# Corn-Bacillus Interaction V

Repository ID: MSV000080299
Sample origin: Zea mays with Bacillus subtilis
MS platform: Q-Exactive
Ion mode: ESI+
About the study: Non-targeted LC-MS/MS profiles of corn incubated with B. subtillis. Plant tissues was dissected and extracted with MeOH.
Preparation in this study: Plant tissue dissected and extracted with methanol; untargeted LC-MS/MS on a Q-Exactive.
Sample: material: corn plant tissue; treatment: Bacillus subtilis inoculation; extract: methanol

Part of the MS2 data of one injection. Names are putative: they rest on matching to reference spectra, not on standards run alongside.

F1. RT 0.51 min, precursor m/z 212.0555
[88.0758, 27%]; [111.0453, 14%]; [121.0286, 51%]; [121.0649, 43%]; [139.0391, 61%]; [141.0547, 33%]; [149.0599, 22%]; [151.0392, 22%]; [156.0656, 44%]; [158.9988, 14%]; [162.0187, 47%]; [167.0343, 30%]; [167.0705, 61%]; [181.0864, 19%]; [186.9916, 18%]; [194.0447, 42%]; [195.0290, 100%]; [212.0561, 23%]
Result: Ion formula C9H10NO5+; adduct and structure open. (p = 0.99).
Peak formulas, by exact mass: 121.0286 C7H5O2+ (C2H5NO3 lost); 121.0649 C8H9O+ (CHNO4 lost); 139.0391 C7H7O3+ (C2H3NO2 lost); 141.0547 C7H9O3+ (C2HNO2 lost); 151.0392 C8H7O3+ (CH3NO2 lost); 156.0656 C7H10NO3+ (C2O2 lost); 167.0343 C8H7O4+ (CH3NO lost); 194.0447 C9H8NO4+ (H2O lost); 195.0290 C9H7O5+ (NH3 lost); 212.0561 C9H10NO5+ precursor
Ranked candidates for C9H9NO5 [M+H]+: 4-[amino(carboxy)methyl]-2-hydroxybenzoic acid, NC(C(=O)O)c1ccc(C(=O)O)c(O)c1 38%; 3-carboxy-4-hydroxyphenylglycine, NC(C(=O)O)c1ccc(O)c(C(=O)O)c1 11%; none of these 51%

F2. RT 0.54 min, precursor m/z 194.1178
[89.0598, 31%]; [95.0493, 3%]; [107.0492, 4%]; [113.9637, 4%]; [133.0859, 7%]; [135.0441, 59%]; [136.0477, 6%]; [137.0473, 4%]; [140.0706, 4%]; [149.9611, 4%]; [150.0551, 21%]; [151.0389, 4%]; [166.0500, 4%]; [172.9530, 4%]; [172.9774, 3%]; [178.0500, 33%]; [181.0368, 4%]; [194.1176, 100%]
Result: Ion formula C11H16NO2+; adduct and structure open. (p = 0.98).
Peak formulas, by exact mass: 95.0493 C6H7O+ (C5H9NO lost); 107.0492 C7H7O+ (C4H9NO lost); 135.0441 C8H7O2+ (C3H9N lost); 140.0706 C7H10NO2+ (C4H6 lost); 150.0551 C8H8NO2+ (C3H8 lost); 194.1176 C11H16NO2+ precursor

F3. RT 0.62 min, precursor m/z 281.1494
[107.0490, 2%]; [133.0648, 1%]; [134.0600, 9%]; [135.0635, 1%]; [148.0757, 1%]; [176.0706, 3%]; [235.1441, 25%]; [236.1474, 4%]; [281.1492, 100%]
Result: Tentative composition C14H21N2O4+. Likely class: Carboxylic acids and derivatives. (p = 0.90).
Peak formulas, by exact mass: 107.0490 C7H7O+ (C7H14N2O3 lost); 133.0648 C9H9O+ (C5H12N2O3 lost); 134.0600 C8H8NO+ (C6H13NO3 lost); 176.0706 C10H10NO2+ (C4H11NO2 lost); 235.1441 C13H19N2O2+ (CH2O2 lost); 281.1492 C14H21N2O4+ precursor
Ranked candidates for C14H20N2O4 [M+H]+: CCC(C)C(N=Cc1c(CO)cnc(C)c1O)C(=O)O 17%; Val-Tyr, CC(C)C(N)C(=O)NC(Cc1ccc(O)cc1)C(=O)O 3%; none of these 80%

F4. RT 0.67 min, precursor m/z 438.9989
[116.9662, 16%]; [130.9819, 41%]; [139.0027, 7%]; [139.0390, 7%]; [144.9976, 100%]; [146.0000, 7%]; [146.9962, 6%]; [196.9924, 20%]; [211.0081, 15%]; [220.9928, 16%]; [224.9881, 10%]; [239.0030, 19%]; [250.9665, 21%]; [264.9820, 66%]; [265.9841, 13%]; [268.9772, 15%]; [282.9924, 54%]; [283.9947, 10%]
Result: Not annotated.

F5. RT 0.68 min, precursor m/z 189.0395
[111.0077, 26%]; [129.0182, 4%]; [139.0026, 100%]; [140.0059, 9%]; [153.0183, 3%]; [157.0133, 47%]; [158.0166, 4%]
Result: C7H9O6+; most likely C7H8O6 as [M+H]+. No structure assigned. (p = 0.93).
Peak formulas, by exact mass: 111.0077 C5H3O3+ (C2H6O3 lost); 129.0182 C5H5O4+ (C2H4O2 lost); 157.0133 C6H5O5+ (CH4O lost)
Ranked candidates for C7H8O6 [M+H]+: 2-(2-methoxy-2-oxoethylidene)butanedioic acid, COC(=O)C=C(CC(=O)O)C(=O)O 26%; 3-(methoxycarbonyl)pent-2-enedioic acid, COC(=O)C(=CC(=O)O)CC(=O)O 13%; none of these 61%

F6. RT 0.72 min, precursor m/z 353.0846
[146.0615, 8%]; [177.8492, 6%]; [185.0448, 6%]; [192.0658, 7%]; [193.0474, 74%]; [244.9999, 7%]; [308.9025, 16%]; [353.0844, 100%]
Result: C14H18NaO9+; most likely C14H18O9 as [M+Na]+. No structure assigned. (p = 0.94).
Peak formulas, by exact mass: 185.0448 C8H9O5+ (C6H9NaO4 lost); 193.0474 C8H10NaO4+ (C6H8O5 lost); 353.0844 C14H18NaO9+ precursor

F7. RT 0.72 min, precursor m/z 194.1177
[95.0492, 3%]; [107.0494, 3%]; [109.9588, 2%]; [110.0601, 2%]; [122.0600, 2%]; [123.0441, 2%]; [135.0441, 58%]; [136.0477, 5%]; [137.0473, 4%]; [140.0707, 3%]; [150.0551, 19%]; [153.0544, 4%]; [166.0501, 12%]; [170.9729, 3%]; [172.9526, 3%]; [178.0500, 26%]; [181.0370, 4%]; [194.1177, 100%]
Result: Ion formula C11H16NO2+; adduct and structure open. (p = 0.98).
Peak formulas, by exact mass: 95.0492 C6H7O+ (C5H9NO lost); 107.0494 C7H7O+ (C4H9NO lost); 122.0600 C7H8NO+ (C4H8O lost); 123.0441 C7H7O2+ (C4H9N lost); 135.0441 C8H7O2+ (C3H9N lost); 140.0707 C7H10NO2+ (C4H6 lost); 150.0551 C8H8NO2+ (C3H8 lost); 194.1177 C11H16NO2+ precursor

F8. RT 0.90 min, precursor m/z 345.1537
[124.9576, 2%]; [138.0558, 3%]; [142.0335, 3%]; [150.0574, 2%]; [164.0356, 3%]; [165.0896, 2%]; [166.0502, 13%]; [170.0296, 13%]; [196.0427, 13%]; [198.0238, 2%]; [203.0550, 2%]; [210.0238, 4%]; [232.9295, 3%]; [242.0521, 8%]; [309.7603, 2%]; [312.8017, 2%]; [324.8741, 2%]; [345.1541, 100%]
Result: No confident match or formula.

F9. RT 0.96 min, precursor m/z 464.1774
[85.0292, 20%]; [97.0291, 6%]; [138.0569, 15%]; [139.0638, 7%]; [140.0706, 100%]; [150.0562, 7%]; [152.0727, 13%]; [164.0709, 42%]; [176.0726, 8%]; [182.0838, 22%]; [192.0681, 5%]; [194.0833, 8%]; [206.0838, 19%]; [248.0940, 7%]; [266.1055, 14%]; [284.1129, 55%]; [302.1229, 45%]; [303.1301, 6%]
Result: C19H30NO12+; most likely C19H29NO12 as [M+H]+. No structure assigned. (p = 0.99).
Peak formulas, by exact mass: 85.0292 C4H5O2+; 97.0291 C5H5O2+; 140.0706 C7H10NO2+; 164.0709 C9H10NO2+; 284.1129 C13H18NO6+ (C6H12O6 lost); 302.1229 C13H20NO7+ (C6H10O5 lost); 303.1301 C10H23O10+ (C9H7NO2 lost)

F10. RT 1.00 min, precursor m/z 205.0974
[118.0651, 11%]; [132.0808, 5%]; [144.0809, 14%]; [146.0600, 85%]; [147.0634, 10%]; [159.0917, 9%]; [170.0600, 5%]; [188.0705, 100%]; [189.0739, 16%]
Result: Putatively Tryptophan (C11H12N2O2, [M+H]+): NC(Cc1c[nH]c2ccccc12)C(=O)O Ambiguous: O=C(O)CNCc1c[nH]c2ccccc12 fits too.
Peak formulas, by exact mass: 118.0651 C8H8N+ (C3H5NO2 lost); 132.0808 C9H10N+ (C2H3NO2 lost); 144.0809 C10H10N+ (CH3NO2 lost); 146.0600 C9H8NO+ (C2H5NO lost); 159.0917 C10H11N2+ (CH2O2 lost); 170.0600 C11H8NO+ (H2O + NH3 lost); 188.0705 C11H10NO2+ (NH3 lost)

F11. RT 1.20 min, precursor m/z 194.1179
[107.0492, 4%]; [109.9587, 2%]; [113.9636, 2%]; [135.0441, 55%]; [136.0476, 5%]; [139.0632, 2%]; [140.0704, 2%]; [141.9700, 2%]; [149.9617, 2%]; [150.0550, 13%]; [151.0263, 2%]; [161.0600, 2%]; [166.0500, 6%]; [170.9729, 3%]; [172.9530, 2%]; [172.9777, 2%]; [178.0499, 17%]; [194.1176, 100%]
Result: Ion formula C11H16NO2+; adduct and structure open. (p = 0.98).
Peak formulas, by exact mass: 107.0492 C7H7O+ (C4H9NO lost); 135.0441 C8H7O2+ (C3H9N lost); 150.0550 C8H8NO2+ (C3H8 lost); 194.1176 C11H16NO2+ precursor

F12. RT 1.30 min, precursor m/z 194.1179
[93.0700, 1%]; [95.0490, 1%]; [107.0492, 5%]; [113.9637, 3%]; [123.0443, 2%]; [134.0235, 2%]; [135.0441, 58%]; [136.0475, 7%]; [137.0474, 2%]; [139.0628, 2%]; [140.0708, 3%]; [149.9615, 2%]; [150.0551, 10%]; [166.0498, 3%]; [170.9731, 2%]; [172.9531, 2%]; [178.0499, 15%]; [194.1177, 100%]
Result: Ion formula C11H16NO2+; adduct and structure open. (p = 0.98).
Peak formulas, by exact mass: 107.0492 C7H7O+ (C4H9NO lost); 135.0441 C8H7O2+ (C3H9N lost); 140.0708 C7H10NO2+ (C4H6 lost); 150.0551 C8H8NO2+ (C3H8 lost); 194.1177 C11H16NO2+ precursor

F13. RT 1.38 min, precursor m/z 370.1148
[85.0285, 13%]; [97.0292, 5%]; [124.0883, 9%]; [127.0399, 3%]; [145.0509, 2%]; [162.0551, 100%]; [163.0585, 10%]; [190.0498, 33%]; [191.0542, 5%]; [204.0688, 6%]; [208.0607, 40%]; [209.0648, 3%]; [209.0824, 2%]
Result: C16H20NO9+; most likely C16H19NO9 as [M+H]+. No structure assigned. (p = 1.00).
Peak formulas, by exact mass: 85.0285 C4H5O2+; 97.0292 C5H5O2+; 162.0551 C9H8NO2+; 190.0498 C10H8NO3+ (C6H12O6 lost); 208.0607 C10H10NO4+ (C6H10O5 lost)
Ranked candidates for C16H19NO9 [M+H]+: 7-hydroxy-2-oxindole-3-acetic acid beta-glucoside, O=C(O)CC1C(=O)Nc2c(OC3OC(CO)C(O)C(O)C3O)cccc21 15%; none of these 85%

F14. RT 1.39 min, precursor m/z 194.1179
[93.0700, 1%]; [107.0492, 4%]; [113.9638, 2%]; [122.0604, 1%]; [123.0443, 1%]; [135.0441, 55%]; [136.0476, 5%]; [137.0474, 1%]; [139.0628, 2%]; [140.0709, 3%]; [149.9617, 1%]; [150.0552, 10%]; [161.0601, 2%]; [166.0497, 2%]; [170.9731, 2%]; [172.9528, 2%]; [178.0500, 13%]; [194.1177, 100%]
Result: Ion formula C11H16NO2+; adduct and structure open. (p = 0.98).
Peak formulas, by exact mass: 107.0492 C7H7O+ (C4H9NO lost); 135.0441 C8H7O2+ (C3H9N lost); 140.0709 C7H10NO2+ (C4H6 lost); 150.0552 C8H8NO2+ (C3H8 lost); 194.1177 C11H16NO2+ precursor

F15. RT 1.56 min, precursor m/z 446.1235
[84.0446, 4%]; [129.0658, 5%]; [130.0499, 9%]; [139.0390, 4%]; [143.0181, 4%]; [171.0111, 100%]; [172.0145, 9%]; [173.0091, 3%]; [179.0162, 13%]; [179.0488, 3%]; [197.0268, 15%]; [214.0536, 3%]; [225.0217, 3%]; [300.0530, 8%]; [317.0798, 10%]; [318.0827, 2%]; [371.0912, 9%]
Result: C17H24N3O9S+; most likely C17H23N3O9S as [M+H]+. No structure assigned. Likely class: Carboxylic acids and derivatives. (p = 1.00).
Peak formulas, by exact mass: 84.0446 C4H6NO+; 129.0658 C5H9N2O2+; 130.0499 C5H8NO3+; 143.0181 C2H7O7+; 171.0111 C7H7O3S+; 179.0162 C9H7O2S+; 197.0268 C9H9O3S+; 300.0530 C12H14NO6S+ (C5H10N2O3 lost); 317.0798 C12H17N2O6S+ (C5H7NO3 lost); 371.0912 C15H19N2O7S+ (C2H5NO2 lost)
Ranked candidates for C17H23N3O9S [M+H]+: COc1cc(O)cc(SCC(NC(=O)CCC(N)C(=O)O)C(=O)NCC(=O)O)c1O 7%; Cc1c(O)cc(O)c(O)c1SCC(NC(=O)CCC(N)C(=O)O)C(=O)NCC(=O)O (in silico) 4%; Cc1cc(O)c(O)c(O)c1SCC(NC(=O)CCC(N)C(=O)O)C(=O)NCC(=O)O (in silico) 4%; Cc1c(SCC(NC(=O)CCC(N)C(=O)O)C(=O)NCC(=O)O)cc(O)c(O)c1O (in silico) 3%; none of these 82%

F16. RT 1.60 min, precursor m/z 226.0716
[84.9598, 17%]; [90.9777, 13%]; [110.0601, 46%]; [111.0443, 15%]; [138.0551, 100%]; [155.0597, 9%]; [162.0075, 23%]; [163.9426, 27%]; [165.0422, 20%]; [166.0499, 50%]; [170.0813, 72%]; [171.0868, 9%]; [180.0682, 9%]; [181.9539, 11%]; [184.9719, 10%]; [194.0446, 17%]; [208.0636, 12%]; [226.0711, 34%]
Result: C10H12NO5+; most likely C10H11NO5 as [M+H]+. No structure assigned. (p = 0.97).
Peak formulas, by exact mass: 110.0601 C6H8NO+ (C4H4O4 lost); 111.0443 C6H7O2+ (C4H5NO3 lost); 138.0551 C7H8NO2+ (C3H4O3 lost); 165.0422 C8H7NO3+•; 166.0499 C8H8NO3+ (C2H4O2 lost); 170.0813 C8H12NO3+ (C2O2 lost); 194.0446 C9H8NO4+ (CH4O lost); 226.0711 C10H12NO5+ precursor

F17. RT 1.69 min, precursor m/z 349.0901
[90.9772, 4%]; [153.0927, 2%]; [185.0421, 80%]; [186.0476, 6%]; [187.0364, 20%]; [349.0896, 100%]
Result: C15H18NaO8+; most likely C15H18O8 as [M+Na]+. No structure assigned. (p = 0.99).
Peak formulas, by exact mass: 185.0421 C6H10NaO5+ (C9H8O3 lost); 187.0364 C9H8NaO3+ (C6H10O5 lost); 349.0896 C15H18NaO8+ precursor
Ranked candidates for C15H18O8 [M+Na]+: O=C(C=Cc1ccccc1O)OC1OC(CO)C(O)C(O)C1O 8%; O=C(O)C=Cc1ccccc1OC1OC(CO)C(O)C(O)C1O 5%; O=C(O)C=Cc1ccc(OC2OC(CO)C(O)C(O)C2O)cc1 5%; Coumaroyl Hexoside, O=C(C=Cc1ccc(O)cc1)OC1OC(CO)C(O)C(O)C1O 5%; none of these 77%

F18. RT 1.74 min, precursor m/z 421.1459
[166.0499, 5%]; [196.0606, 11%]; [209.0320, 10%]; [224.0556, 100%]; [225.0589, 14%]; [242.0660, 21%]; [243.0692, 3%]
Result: C16H25N2O11+; most likely C16H21NO11 as [M+NH4]+. No structure assigned. (p = 0.99).
Peak formulas, by exact mass: 166.0499 C8H8NO3+; 196.0606 C9H10NO4+; 209.0320 C9H7NO5+•; 224.0556 C10H10NO5+ (C6H15NO6 lost); 242.0660 C10H12NO6+ (C6H13NO5 lost)
Ranked candidates for C16H21NO11 [M+NH4]+: COc1ccc2c(c1OC)OC(OC1OC(CO)C(O)C(O)C1O)C(=O)N2O 30%; none of these 70%

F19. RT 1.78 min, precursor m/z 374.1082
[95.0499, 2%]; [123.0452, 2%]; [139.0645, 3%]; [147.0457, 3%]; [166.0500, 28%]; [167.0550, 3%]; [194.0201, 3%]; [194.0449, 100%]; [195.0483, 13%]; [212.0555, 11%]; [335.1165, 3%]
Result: Tentative: DIMBOA + O-Hex (C15H19NO10, [M+H]+), COc1ccc2c(c1)OC(OC1OC(CO)C(O)C(O)C1O)C(=O)N2O, or a close isomer.
Peak formulas, by exact mass: 95.0499 C6H7O+; 166.0500 C8H8NO3+; 194.0449 C9H8NO4+ (C6H12O6 lost); 212.0555 C9H10NO5+ (C6H10O5 lost)

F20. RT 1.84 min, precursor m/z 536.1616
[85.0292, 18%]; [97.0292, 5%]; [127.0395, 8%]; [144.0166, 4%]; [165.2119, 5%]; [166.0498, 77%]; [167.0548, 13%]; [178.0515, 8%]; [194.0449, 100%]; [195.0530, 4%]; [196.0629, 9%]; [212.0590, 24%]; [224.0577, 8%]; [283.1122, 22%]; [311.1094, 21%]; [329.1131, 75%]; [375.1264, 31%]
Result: C21H30NO15+; most likely C21H29NO15 as [M+H]+. No structure assigned. (p = 0.98).
Peak formulas, by exact mass: 85.0292 C4H5O2+; 97.0292 C5H5O2+; 127.0395 C6H7O3+; 166.0498 C8H8NO3+; 194.0449 C9H8NO4+
Ranked candidates for C21H29NO15 [M+H]+: DIBOA dihexose, COc1ccc2c(c1)OC(OC1OC(CO)C(O)C(OC3OC(CO)C(O)C(O)C3O)C1O)C(=O)N2O 13%; none of these 87%

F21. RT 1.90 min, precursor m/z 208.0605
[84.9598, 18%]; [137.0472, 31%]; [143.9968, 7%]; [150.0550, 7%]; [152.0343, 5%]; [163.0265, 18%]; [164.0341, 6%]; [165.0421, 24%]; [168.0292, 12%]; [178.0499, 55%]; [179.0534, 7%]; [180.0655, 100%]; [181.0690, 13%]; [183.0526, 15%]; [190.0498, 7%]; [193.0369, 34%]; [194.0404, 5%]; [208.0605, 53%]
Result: Ion formula C10H10NO4+; adduct and structure open. (p = 1.00).
Peak formulas, by exact mass: 137.0472 C7H7NO2+•; 150.0550 C8H8NO2+ (C2H2O2 lost); 152.0343 C7H6NO3+ (C3H4O lost); 163.0265 C8H5NO3+•; 164.0341 C8H6NO3+ (C2H4O lost); 165.0421 C8H7NO3+•; 168.0292 C7H6NO4+ (C3H4 lost); 178.0499 C9H8NO3+ (CH2O lost); 180.0655 C9H10NO3+ (CO lost); 183.0526 C8H9NO4+•; 190.0498 C10H8NO3+ (H2O lost); 193.0369 C9H7NO4+•; 208.0605 C10H10NO4+ precursor

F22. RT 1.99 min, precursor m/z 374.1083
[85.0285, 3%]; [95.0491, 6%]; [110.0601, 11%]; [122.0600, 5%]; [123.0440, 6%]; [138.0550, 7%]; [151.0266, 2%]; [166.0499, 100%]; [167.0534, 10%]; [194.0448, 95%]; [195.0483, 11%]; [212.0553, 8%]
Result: [M+H]+ of C15H19NO10. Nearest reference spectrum DIMBOA + O-Hex, COc1ccc2c(c1)OC(OC1OC(CO)C(O)C(O)C1O)C(=O)N2O; the fit is partial, so an isomer is as likely.
Peak formulas, by exact mass: 85.0285 C4H5O2+; 95.0491 C6H7O+; 110.0601 C6H8NO+; 122.0600 C7H8NO+; 138.0550 C7H8NO2+; 166.0499 C8H8NO3+; 194.0448 C9H8NO4+ (C6H12O6 lost); 212.0553 C9H10NO5+ (C6H10O5 lost)

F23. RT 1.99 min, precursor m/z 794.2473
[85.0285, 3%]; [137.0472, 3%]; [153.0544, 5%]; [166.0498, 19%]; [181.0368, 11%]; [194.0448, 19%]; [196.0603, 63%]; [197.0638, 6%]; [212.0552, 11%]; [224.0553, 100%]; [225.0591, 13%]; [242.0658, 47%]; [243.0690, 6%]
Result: No annotation.

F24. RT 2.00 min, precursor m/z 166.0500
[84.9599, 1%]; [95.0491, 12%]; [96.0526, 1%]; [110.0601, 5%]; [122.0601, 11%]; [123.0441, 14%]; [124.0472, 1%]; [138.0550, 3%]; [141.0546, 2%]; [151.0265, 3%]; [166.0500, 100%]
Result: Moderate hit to Coixol, COc1ccc2[nH]c(=O)oc2c1; C8H7NO3 as [M+H]+. The formula is firmer than the structure. Possibly an in-source product of F22.
Peak formulas, by exact mass: 95.0491 C6H7O+ (C2HNO2 lost); 110.0601 C6H8NO+ (C2O2 lost); 122.0601 C7H8NO+ (CO2 lost); 123.0441 C7H7O2+ (HNCO lost); 138.0550 C7H8NO2+ (CO lost); 151.0265 C7H5NO3+•; 166.0500 C8H8NO3+ precursor

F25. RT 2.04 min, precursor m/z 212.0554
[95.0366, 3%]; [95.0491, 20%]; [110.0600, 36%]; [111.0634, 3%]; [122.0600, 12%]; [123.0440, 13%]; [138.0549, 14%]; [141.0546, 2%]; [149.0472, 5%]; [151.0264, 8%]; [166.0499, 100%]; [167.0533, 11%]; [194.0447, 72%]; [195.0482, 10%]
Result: Ion formula C9H10NO5+; adduct and structure open. (p = 1.00).
Peak formulas, by exact mass: 95.0491 C6H7O+ (C3H3NO4 lost); 110.0600 C6H8NO+ (C3H2O4 lost); 122.0600 C7H8NO+ (C2H2O4 lost); 123.0440 C7H7O2+ (C2H3NO3 lost); 138.0549 C7H8NO2+ (C2H2O3 lost); 166.0499 C8H8NO3+ (CH2O2 lost); 194.0447 C9H8NO4+ (H2O lost)

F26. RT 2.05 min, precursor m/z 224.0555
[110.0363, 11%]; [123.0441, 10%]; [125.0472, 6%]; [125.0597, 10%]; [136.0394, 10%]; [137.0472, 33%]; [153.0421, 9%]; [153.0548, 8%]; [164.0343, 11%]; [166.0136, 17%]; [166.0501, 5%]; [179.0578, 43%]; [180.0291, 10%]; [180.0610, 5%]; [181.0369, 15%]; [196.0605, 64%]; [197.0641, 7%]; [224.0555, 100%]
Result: Ion formula C10H10NO5+; adduct and structure open. Possibly formed in the source. (p = 1.00).
Peak formulas, by exact mass: 110.0363 C6H6O2+•; 123.0441 C7H7O2+ (C3H3NO3 lost); 125.0597 C7H9O2+ (C3HNO3 lost); 136.0394 C7H6NO2+ (C3H4O3 lost); 137.0472 C7H7NO2+•; 153.0421 C7H7NO3+•; 153.0548 C8H9O3+ (C2HNO2 lost); 164.0343 C8H6NO3+ (C2H4O2 lost); 166.0136 C7H4NO4+ (C3H6O lost); 166.0501 C8H8NO3+ (C2H2O2 lost); 179.0578 C9H9NO3+•; 180.0291 C8H6NO4+ (C2H4O lost); 181.0369 C8H7NO4+•; 196.0605 C9H10NO4+ (CO lost); 224.0555 C10H10NO5+ precursor

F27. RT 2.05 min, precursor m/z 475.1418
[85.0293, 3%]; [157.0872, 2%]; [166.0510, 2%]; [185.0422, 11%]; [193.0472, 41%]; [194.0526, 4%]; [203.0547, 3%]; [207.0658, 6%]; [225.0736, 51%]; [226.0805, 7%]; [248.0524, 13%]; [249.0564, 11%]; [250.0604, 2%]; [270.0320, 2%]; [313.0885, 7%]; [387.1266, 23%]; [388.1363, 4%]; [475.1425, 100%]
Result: C18H28NaO13+; most likely C18H28O13 as [M+Na]+. No structure assigned. (p = 0.95).
Peak formulas, by exact mass: 85.0293 C4H5O2+; 185.0422 C6H10NaO5+; 193.0472 C8H10NaO4+; 203.0547 C8H11O6+; 207.0658 C11H11O4+; 225.0736 C9H14NaO5+; 248.0524 C9H12O8+•; 313.0885 C12H18NaO8+ (C6H10O5 lost); 387.1266 C15H24NaO10+ (C3H4O3 lost); 475.1425 C18H28NaO13+ precursor

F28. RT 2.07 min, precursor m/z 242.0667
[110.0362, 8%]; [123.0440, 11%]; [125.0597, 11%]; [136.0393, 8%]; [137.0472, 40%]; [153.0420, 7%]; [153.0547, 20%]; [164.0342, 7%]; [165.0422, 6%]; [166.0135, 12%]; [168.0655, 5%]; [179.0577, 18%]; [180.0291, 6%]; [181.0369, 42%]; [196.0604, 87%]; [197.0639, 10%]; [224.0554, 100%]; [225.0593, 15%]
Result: Ion formula C10H12NO6+; adduct and structure open. (p = 1.00).
Peak formulas, by exact mass: 123.0440 C7H7O2+ (C3H5NO4 lost); 125.0597 C7H9O2+ (C3H3NO4 lost); 136.0393 C7H6NO2+ (C3H6O4 lost); 137.0472 C7H7NO2+•; 153.0547 C8H9O3+ (C2H3NO3 lost); 164.0342 C8H6NO3+ (C2H6O3 lost); 166.0135 C7H4NO4+ (C3H8O2 lost); 168.0655 C8H10NO3+ (C2H2O3 lost); 179.0577 C9H9NO3+•; 180.0291 C8H6NO4+ (C2H6O2 lost); 181.0369 C8H7NO4+•; 196.0604 C9H10NO4+ (CH2O2 lost); 224.0554 C10H10NO5+ (H2O lost)

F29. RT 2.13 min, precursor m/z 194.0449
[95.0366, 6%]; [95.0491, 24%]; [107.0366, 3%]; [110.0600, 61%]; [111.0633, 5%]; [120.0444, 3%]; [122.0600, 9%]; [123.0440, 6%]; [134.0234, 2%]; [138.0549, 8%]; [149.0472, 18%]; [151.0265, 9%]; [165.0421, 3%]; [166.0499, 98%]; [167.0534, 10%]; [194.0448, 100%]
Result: Ion formula C9H8NO4+; adduct and structure open. (p = 1.00).
Peak formulas, by exact mass: 95.0491 C6H7O+ (C3HNO3 lost); 110.0600 C6H8NO+ (C3O3 lost); 122.0600 C7H8NO+ (C2O3 lost); 123.0440 C7H7O2+ (C2HNO2 lost); 138.0549 C7H8NO2+ (C2O2 lost); 149.0472 C8H7NO2+•; 166.0499 C8H8NO3+ (CO lost); 194.0448 C9H8NO4+ precursor
